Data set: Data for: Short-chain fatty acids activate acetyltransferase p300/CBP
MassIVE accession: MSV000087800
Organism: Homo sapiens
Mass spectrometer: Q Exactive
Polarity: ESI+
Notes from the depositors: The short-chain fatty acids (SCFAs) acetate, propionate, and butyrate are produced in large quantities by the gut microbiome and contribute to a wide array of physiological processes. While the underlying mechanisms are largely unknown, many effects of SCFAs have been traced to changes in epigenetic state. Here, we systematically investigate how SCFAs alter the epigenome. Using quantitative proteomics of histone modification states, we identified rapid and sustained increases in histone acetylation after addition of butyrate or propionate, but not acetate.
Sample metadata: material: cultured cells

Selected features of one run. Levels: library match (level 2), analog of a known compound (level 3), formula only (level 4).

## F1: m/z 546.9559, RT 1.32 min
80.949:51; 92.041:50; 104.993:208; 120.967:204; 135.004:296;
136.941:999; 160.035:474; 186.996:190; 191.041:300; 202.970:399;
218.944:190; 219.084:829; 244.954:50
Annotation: Unassigned.

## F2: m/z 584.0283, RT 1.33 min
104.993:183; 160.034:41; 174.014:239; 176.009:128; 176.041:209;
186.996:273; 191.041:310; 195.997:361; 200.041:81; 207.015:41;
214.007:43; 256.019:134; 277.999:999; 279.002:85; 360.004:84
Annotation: No confident match or formula.

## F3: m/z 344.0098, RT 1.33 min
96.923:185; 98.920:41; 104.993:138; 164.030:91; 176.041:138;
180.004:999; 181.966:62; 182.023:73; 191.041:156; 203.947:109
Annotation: Not annotated.

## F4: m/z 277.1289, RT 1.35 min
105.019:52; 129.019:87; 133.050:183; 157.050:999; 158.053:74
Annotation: Main product ions: 157.050 C7H9O4+, 133.050 C5H9O4+, 129.019 C5H5O4+, 105.019 C3H5O4+. Neutral formula C12H20O7 ([M+H]+); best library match Triethyl citrate, SMILES CCOC(=O)CC(O)(CC(=O)OCC)C(=O)OCC. Class: Organic acids and derivatives / Carboxylic acids and derivatives.

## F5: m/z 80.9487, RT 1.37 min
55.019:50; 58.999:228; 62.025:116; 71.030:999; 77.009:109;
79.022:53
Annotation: Unassigned.

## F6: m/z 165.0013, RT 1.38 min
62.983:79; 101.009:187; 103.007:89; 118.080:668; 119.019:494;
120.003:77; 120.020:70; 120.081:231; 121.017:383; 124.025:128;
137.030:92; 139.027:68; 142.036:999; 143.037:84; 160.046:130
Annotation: No confident match or formula.

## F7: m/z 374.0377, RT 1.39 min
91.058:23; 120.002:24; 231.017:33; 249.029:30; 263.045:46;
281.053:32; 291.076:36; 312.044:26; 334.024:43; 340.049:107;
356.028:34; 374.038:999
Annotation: Not annotated.

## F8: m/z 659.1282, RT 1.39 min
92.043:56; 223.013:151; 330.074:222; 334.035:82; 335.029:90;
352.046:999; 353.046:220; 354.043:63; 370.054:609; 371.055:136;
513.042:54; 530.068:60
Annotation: No confident match or formula.

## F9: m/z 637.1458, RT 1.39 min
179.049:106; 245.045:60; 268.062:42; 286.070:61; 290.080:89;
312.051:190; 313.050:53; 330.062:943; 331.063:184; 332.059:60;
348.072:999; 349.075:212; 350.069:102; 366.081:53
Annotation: No confident match or formula.

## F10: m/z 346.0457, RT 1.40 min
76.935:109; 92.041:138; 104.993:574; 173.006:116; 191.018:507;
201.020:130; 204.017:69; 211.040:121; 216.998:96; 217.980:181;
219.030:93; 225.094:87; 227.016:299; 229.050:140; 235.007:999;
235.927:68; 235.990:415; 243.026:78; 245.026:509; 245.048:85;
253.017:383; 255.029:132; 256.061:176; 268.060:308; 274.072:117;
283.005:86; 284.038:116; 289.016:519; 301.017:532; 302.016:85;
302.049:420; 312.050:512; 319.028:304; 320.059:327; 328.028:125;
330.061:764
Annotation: Unknown.

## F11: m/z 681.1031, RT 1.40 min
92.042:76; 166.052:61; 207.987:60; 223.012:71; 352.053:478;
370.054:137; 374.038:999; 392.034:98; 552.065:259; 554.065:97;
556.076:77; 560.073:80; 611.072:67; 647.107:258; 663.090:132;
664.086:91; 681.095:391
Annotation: No annotation.

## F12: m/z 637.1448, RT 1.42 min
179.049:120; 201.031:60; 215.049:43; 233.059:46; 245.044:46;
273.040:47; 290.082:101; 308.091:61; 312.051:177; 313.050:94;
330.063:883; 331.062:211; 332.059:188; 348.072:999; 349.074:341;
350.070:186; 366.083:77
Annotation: Unknown.

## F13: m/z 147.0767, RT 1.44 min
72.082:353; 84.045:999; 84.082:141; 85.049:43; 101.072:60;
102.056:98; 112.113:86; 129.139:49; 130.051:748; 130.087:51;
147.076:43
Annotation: Main product ions: 130.051 C5H8NO3+, 102.056 C4H8NO2+, 101.072 C4H9N2O+, 84.045 C4H6NO+. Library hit: Glutamine; C5H10N2O3; [M+H]+; C(CC(N)C(=O)O)C(=N)O. Stereochemistry is not determined. Belongs to Organic acids and derivatives > Carboxylic acids and derivatives.

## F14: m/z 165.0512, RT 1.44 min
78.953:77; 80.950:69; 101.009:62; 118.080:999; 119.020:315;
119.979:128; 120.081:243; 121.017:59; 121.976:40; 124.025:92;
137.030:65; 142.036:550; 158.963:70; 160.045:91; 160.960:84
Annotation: Not annotated.

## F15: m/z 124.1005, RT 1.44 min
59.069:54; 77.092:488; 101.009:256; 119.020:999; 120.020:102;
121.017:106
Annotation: Not annotated.

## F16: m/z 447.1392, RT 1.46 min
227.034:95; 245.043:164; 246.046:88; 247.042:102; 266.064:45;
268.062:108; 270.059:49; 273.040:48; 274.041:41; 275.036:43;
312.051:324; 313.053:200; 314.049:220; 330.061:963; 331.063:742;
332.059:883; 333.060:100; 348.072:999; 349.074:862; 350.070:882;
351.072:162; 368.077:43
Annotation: Unassigned.

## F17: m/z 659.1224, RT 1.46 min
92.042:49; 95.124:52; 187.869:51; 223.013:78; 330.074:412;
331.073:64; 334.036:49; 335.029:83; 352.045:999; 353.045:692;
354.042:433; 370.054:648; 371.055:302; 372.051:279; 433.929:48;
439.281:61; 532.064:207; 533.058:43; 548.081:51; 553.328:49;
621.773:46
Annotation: Unknown.

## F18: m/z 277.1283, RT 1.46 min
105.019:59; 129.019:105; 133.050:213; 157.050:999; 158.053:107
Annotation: Main product ions: 157.050 C7H9O4+, 133.050 C5H9O4+, 129.019 C5H5O4+, 105.019 C3H5O4+. C12H20O7, seen as [M+H]+. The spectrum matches Triethyl citrate, CCOC(=O)CC(O)(CC(=O)OCC)C(=O)OCC (MSI level 2). (Organic acids and derivatives > Carboxylic acids and derivatives)
